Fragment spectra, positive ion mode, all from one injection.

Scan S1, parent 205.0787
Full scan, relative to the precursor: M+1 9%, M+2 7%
TALL (>30%): m/z 164.040 [C8H8N2S+•]; 205.079 [C11H13N2S+ (precursor)]
MEDIUM (5-30%): m/z 59.050
SHORT (<5%): m/z 163.032
Assignment: Composition C11H13N2S+; not identified further. Estimated probability 0.99. tR 3.3 min. Energy setting: 35.

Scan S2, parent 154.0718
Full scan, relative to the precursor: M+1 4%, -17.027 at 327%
TALL (>30%): m/z 137.045 [C5H5N4O+ loss of NH3]
Assignment: Composition C5H8N5O+; not identified further. Estimated probability 0.99. tR 3.3 min. Energy setting: 35.
Chance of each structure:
2-amino-1,2,3,8-tetrahydropurin-6-one, NC1NC(=O)C2=NCN=C2N1 as [M+H]+ 13%
Hypoxanthine, Oc1ncnc2nc[nH]c12 as [M+NH4]+ 7%
something else 80%

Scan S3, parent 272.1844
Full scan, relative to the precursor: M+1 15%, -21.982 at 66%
TALL (>30%): m/z 58.066 [C3H8N+]; 272.185 [C14H26NO4+ (precursor)]
MEDIUM (5-30%): m/z 57.071 [C4H9+]; 81.070 [C6H9+]; 84.081 [C5H10N+]; 115.039 [C5H7O3+]; 123.117 [C9H15+]; 140.143 [C9H18N+]; 240.232; 241.235
SHORT (<5%): m/z 104.071
Assignment: Likely formula C14H25NO4 ([M+H]+, ion C14H26NO4+). Estimated probability 0.95. tR 3.4 min. Energy setting: 35.
Chance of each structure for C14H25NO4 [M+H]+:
COC(=O)CCC(=O)OC1CC(C)(C)NC(C)(C)C1 25%
CC1(C)CC(OC(=O)CCCC(=O)O)CC(C)(C)N1 23%
CC(CC(=O)OC1CC(C)(C)NC(C)(C)C1)C(=O)O 4%
something else 48%

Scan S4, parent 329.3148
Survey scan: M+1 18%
TALL (>30%): m/z 268.263 [C17H34NO+ loss of C2H7NO]; 329.315 [C19H41N2O2+ (precursor)]
Assignment: Composition C19H41N2O2+; not identified further. Estimated probability 0.99. tR 3.4 min. Energy setting: 35.
Chance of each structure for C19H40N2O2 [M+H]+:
N,N-dimethyl-3-(tetradecanoylamino)propan-1-amine oxide, CCCCCCCCCCCCCC(=O)NCCC[N+](C)(C)[O-] 10%
something else 90%

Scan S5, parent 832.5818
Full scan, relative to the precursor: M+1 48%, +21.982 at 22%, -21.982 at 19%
TALL (>30%): m/z 184.073 [C5H15NO4P+]
MEDIUM (5-30%): m/z 125.000 [C2H6O4P+]; 832.582 [C48H83NO8P+ (precursor)]
Assignment: Likely formula C48H82NO8P ([M+H]+, ion C48H83NO8P+). Estimated probability 1.00. tR 3.4 min. Energy setting: 35.

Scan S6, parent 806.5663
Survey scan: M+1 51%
TALL (>30%): m/z 184.073 [C5H15NO4P+]
MEDIUM (5-30%): m/z 86.097 [C5H12N+]; 125.000 [C2H6O4P+]
SHORT (<5%): m/z 60.081
Assignment: [M+H]+ of PC 38:6, C46H80NO8P (rule-based lipid annotation). Sum composition; the individual chains are not resolved. tR 3.4 min. Energy setting: 35.

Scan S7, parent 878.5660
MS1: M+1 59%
TALL (>30%): m/z 86.097 [C5H12N+]; 184.073 [C5H15NO4P+]
MEDIUM (5-30%): m/z 125.000 [C2H6O4P+]
Assignment: Level 3: PC 44:12 | C52H80NO8P | [M+H]+. Sum composition; the individual chains are not resolved. tR 3.4 min. Energy setting: 35.

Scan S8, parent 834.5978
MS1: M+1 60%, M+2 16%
TALL (>30%): m/z 184.073 [C5H15NO4P+]
MEDIUM (5-30%): m/z 86.097 [C5H12N+]; 125.000 [C2H6O4P+]
SHORT (<5%): m/z 60.081; 834.598 [C48H85NO8P+ (precursor)]
Assignment: Level 3: PC 40:6 | C48H84NO8P | [M+H]+. Only the total of carbons and double bonds is known. tR 3.4 min. Energy setting: 35.

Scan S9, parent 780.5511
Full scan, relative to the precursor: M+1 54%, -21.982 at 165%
TALL (>30%): m/z 86.097 [C5H12N+]; 184.073 [C5H15NO4P+]
MEDIUM (5-30%): m/z 60.081 [C3H10N+]; 125.000 [C2H6O4P+]
SHORT (<5%): m/z 71.074
Assignment: Composition C44H79NO8P+; not identified further. Class: Glycerophospholipids. Estimated probability 1.00. tR 3.4 min. Energy setting: 35.

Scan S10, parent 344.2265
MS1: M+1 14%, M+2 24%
TALL (>30%): m/z 89.060 [C4H9O2+ from *CCOCCO]; 133.086 [C6H13O3+ from *CCOCCOCCO]; 327.200
MEDIUM (5-30%): m/z 93.070 [C7H9+]; 130.086; 177.112 [C8H17O4+ from *CCOCCOCCOCCO]; 240.232; 241.235; 247.846
SHORT (<5%): m/z 76.040; 85.028 [C4H5O2+]; 87.044 [C4H7O2+]; 94.056; 148.077; 176.824; 196.132 [C11H18NO2+]; 197.846; 222.897
Assignment: Best structure, with high confidence: heptaethylene glycol, OCCOCCOCCOCCOCCOCCOCCO (C14H30O8, [M+NH4]+). Estimated probability 0.92. tR 3.4 min. Energy setting: 35.
Chance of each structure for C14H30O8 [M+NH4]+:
heptaethylene glycol, OCCOCCOCCOCCOCCOCCOCCO 92%
something else 8%

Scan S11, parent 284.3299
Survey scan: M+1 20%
TALL (>30%): m/z 284.330 [C19H42N+ (precursor)]
MEDIUM (5-30%): m/z 60.081 [C3H10N+]
SHORT (<5%): m/z 57.071 [C4H9+]; 58.066 [C3H8N+]; 71.086 [C5H11+]; 85.102 [C6H13+]
Assignment: Likely formula C19H42N ([M]+, ion C19H42N+). Estimated probability 1.00. tR 3.5 min. Energy setting: 35.
Chance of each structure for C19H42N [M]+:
cetrimonium, CCCCCCCCCCCCCCCC[N+](C)(C)C 14%
something else 86%

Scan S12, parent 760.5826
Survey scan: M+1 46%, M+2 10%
TALL (>30%): m/z 184.073 [C5H15NO4P+]
MEDIUM (5-30%): m/z 86.097 [C5H12N+]; 125.000 [C2H6O4P+]
SHORT (<5%): m/z 60.081 [C3H10N+]; 760.583 [C42H83NO8P+ (precursor)]
Assignment: Level 3: PC 34:1 | C42H82NO8P | [M+H]+. Only the total of carbons and double bonds is known. tR 3.5 min. Energy setting: 35.

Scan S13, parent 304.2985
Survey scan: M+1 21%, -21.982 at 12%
TALL (>30%): m/z 91.055 [C7H7+]; 304.299 [C21H38N+ (precursor)]
MEDIUM (5-30%): m/z 58.066 [C3H8N+]; 69.070 [C5H9+]; 111.117 [C8H15+]; 212.237 [C14H30N+ loss of C7H8]
Assignment: [M]+ of C21H38N: Benzododecinium, CCCCCCCCCCCC[N+](C)(C)Cc1ccccc1, or an isomer much like it. Class: Benzene and substituted derivatives. Estimated probability 0.95. tR 3.5 min. Energy setting: 35.
Chance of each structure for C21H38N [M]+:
Benzododecinium, CCCCCCCCCCCC[N+](C)(C)Cc1ccccc1 95%
something else 5%

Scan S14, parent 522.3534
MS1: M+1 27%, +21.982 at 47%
TALL (>30%): m/z 184.073 [C5H15NO4P+]
MEDIUM (5-30%): m/z 86.097 [C5H12N+]; 125.000 [C2H6O4P+]
SHORT (<5%): m/z 60.081 [C3H10N+]
Assignment: [M+H]+ of LPC 18:1, C26H52NO7P (rule-based lipid annotation). tR 3.5 min. Energy setting: 35.

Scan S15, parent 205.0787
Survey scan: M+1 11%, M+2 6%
TALL (>30%): m/z 164.040 [C8H8N2S+•]; 205.079 [C11H13N2S+ (precursor)]
MEDIUM (5-30%): m/z 163.032 [C8H7N2S+ loss of C3H6]
Assignment: Composition C11H13N2S+; not identified further. Estimated probability 0.99. tR 3.5 min. Energy setting: 35.

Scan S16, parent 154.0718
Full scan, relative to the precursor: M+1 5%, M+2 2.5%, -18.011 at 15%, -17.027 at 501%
TALL (>30%): m/z 137.045 [C5H5N4O+ loss of NH3]
SHORT (<5%): m/z 91.861
Assignment: Composition C5H8N5O+; not identified further. Estimated probability 0.99. tR 3.5 min. Energy setting: 35.
Chance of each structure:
2-amino-1,2,3,8-tetrahydropurin-6-one, NC1NC(=O)C2=NCN=C2N1 as [M+H]+ 13%
Hypoxanthine, Oc1ncnc2nc[nH]c12 as [M+NH4]+ 7%
something else 80%

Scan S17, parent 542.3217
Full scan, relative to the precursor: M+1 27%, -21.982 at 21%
TALL (>30%): m/z 86.097 [C5H12N+]; 184.073 [C5H15NO4P+]
MEDIUM (5-30%): m/z 60.081 [C3H10N+]; 125.000 [C2H6O4P+]
SHORT (<5%): m/z 104.107
Assignment: LPC 20:5, C28H48NO7P, [M+H]+; lysophosphatidylcholine by its class-specific fragments. The chain is known only by its carbons and double bonds. tR 3.5 min. Energy setting: 35.

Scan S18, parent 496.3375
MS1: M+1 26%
TALL (>30%): m/z 86.097 [C5H12N+]; 184.073 [C5H15NO4P+]
MEDIUM (5-30%): m/z 60.081 [C3H10N+]; 125.000 [C2H6O4P+]
SHORT (<5%): m/z 104.107
Assignment: Level 3: LPC 16:0 | C24H50NO7P | [M+H]+. The spectrum gives chain length, not branching or attachment site. tR 3.5 min. Energy setting: 35.

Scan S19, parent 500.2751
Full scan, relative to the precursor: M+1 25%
TALL (>30%): m/z 359.257
MEDIUM (5-30%): m/z 62.061 [C2H8NO+]; 67.055 [C5H7+]; 79.055 [C6H7+]; 81.070 [C6H9+]; 91.055 [C7H7+]; 93.070 [C7H9+]; 95.086 [C7H11+]; 105.070 [C8H9+]; 107.086 [C8H11+]; 117.070 [C9H9+]; 119.085 [C9H11+]; 121.101 [C9H13+]; 129.054 [C6H9O3+]; 131.085 [C10H11+]; 133.101 [C10H13+]; 145.101 [C11H13+]; 201.163 [C15H21+]
Assignment: Lipid: LPE 20:5 (C25H42NO7P, [M+H]+). The chain is known only by its carbons and double bonds. tR 3.6 min. Energy setting: 35.

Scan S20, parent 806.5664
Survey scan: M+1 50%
TALL (>30%): m/z 184.073 [C5H15NO4P+]
MEDIUM (5-30%): m/z 60.081 [C3H10N+]; 86.097 [C5H12N+]; 125.000 [C2H6O4P+]
SHORT (<5%): m/z 806.568 [C46H81NO8P+ (precursor)]
Assignment: [M+H]+ of PC 38:6, C46H80NO8P (rule-based lipid annotation). Sum composition; the individual chains are not resolved. tR 3.6 min. Energy setting: 35.

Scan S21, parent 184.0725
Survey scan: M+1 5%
TALL (>30%): m/z 102.091 [C5H12NO+ loss of H3O3P]; 125.000 [C2H6O4P+ loss of C3H9N]; 125.107; 184.073 [C5H15NO4P+ (precursor)]
MEDIUM (5-30%): m/z 60.962; 86.097 [C5H12N+ loss of H3PO4]; 131.005; 143.118; 159.008; 164.992
Assignment: Composition C5H15NO4P+; not identified further. Class: Organic phosphonic acids and derivatives. May be an in-source fragment. Estimated probability 0.97. tR 3.6 min. Energy setting: 35.

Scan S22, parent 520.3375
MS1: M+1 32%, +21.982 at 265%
TALL (>30%): m/z 184.073 [C5H15NO4P+]
MEDIUM (5-30%): m/z 86.097 [C5H12N+]; 104.107 [C5H14NO+]; 125.000 [C2H6O4P+]; 520.338 [C26H51NO7P+ (precursor)]
Assignment: Fragments are those of a lysophosphatidylcholine. Mass fits LPC 18:2, C26H50NO7P, as [M+H]+. The chain is known only by its carbons and double bonds. tR 3.6 min. Energy setting: 35.

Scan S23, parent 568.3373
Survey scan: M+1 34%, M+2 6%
TALL (>30%): m/z 86.097 [C5H12N+]; 184.073 [C5H15NO4P+]
MEDIUM (5-30%): m/z 60.081 [C3H10N+]; 104.107 [C5H14NO+]; 125.000 [C2H6O4P+]
SHORT (<5%): m/z 568.338 [C30H51NO7P+ (precursor)]
Assignment: Lipid: LPC 22:6 (C30H50NO7P, [M+H]+). Double-bond position and branching are not determined. tR 3.7 min. Energy setting: 35.

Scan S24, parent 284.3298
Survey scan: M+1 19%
TALL (>30%): m/z 284.330 [C19H42N+ (precursor)]
MEDIUM (5-30%): m/z 60.081 [C3H10N+]
SHORT (<5%): m/z 57.071 [C4H9+]; 71.086 [C5H11+]; 85.101 [C6H13+]
Assignment: Likely formula C19H42N ([M]+, ion C19H42N+). Estimated probability 1.00. tR 3.7 min. Energy setting: 35.
Chance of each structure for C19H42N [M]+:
cetrimonium, CCCCCCCCCCCCCCCC[N+](C)(C)C 14%
something else 86%

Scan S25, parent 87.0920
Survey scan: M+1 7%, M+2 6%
TALL (>30%): m/z 70.066 [C4H8N+ loss of NH3]; 87.092 [C4H11N2+ (precursor)]
MEDIUM (5-30%): m/z 59.061 [C2H7N2+ loss of C2H4]
SHORT (<5%): m/z 54.941; 59.945; 62.060; 80.955
Assignment: Composition C4H11N2+; not identified further. Estimated probability 0.91. tR 3.7 min. Energy setting: 35.
Chance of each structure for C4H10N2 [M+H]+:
3-iminobutan-2-amine, CC(=N)C(C)N 7%
2-methylcyclopropane-1,1-diamine, CC1CC1(N)N 4%
something else 89%

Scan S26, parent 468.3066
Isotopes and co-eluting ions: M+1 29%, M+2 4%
TALL (>30%): m/z 184.073 [C5H15NO4P+]
MEDIUM (5-30%): m/z 86.097 [C5H12N+]; 104.107 [C5H14NO+]; 468.307 [C22H47NO7P+ (precursor)]
SHORT (<5%): m/z 60.081; 124.999 [C2H6O4P+]; 285.241
Assignment: Fragments are those of a lysophosphatidylcholine. Mass fits LPC 14:0, C22H46NO7P, as [M+H]+. Branching and the place of the chain on the backbone are not determined. tR 3.7 min. Energy setting: 35.

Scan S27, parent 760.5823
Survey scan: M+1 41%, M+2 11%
TALL (>30%): m/z 184.073 [C5H15NO4P+]
MEDIUM (5-30%): m/z 86.097 [C5H12N+]; 125.000 [C2H6O4P+]
SHORT (<5%): m/z 760.582 [C42H83NO8P+ (precursor)]
Assignment: Lipid: PC 34:1 (C42H82NO8P, [M+H]+). Sum composition; the individual chains are not resolved. tR 3.7 min. Energy setting: 35.

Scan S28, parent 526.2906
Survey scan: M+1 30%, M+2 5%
TALL (>30%): m/z 67.055 [C5H7+]; 79.055 [C6H7+]; 81.070 [C6H9+]; 91.055 [C7H7+]; 93.070 [C7H9+]; 105.070 [C8H9+]; 385.272 [C25H37O3+]
MEDIUM (5-30%): m/z 62.061 [C2H8NO+]; 95.086 [C7H11+]; 98.984 [H4O4P+]; 107.086 [C8H11+]; 117.070 [C9H9+]; 119.085 [C9H11+]; 121.101 [C9H13+]; 129.070 [C10H9+]; 131.085 [C10H11+]; 133.101 [C10H13+]; 145.101 [C11H13+]
Assignment: Lipid: LPE 22:6 (C27H44NO7P, [M+H]+). The chain is known only by its carbons and double bonds. tR 3.7 min. Energy setting: 35.

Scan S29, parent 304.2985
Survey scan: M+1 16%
TALL (>30%): m/z 91.055 [C7H7+]; 304.299 [C21H38N+ (precursor)]
MEDIUM (5-30%): m/z 58.066 [C3H8N+]; 69.070 [C5H9+]; 111.117 [C8H15+]; 212.237 [C14H30N+ loss of C7H8]
SHORT (<5%): m/z 110.112; 156.124; 241.234; 242.238; 243.241
Assignment: [M]+ of C21H38N: Benzododecinium, CCCCCCCCCCCC[N+](C)(C)Cc1ccccc1, or an isomer much like it. Class: Benzene and substituted derivatives. Estimated probability 0.94. tR 3.7 min. Energy setting: 35.
Chance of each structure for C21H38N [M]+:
Benzododecinium, CCCCCCCCCCCC[N+](C)(C)Cc1ccccc1 94%
something else 6%

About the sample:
MS platform: Thermo Q Exactive Orbitrap
Run type: pooled QC
Sample: chromatography: HILIC; Thermo Accucore Amide HILIC (150 x 2.1mm, 2.6um); material: Eye tissue
Project: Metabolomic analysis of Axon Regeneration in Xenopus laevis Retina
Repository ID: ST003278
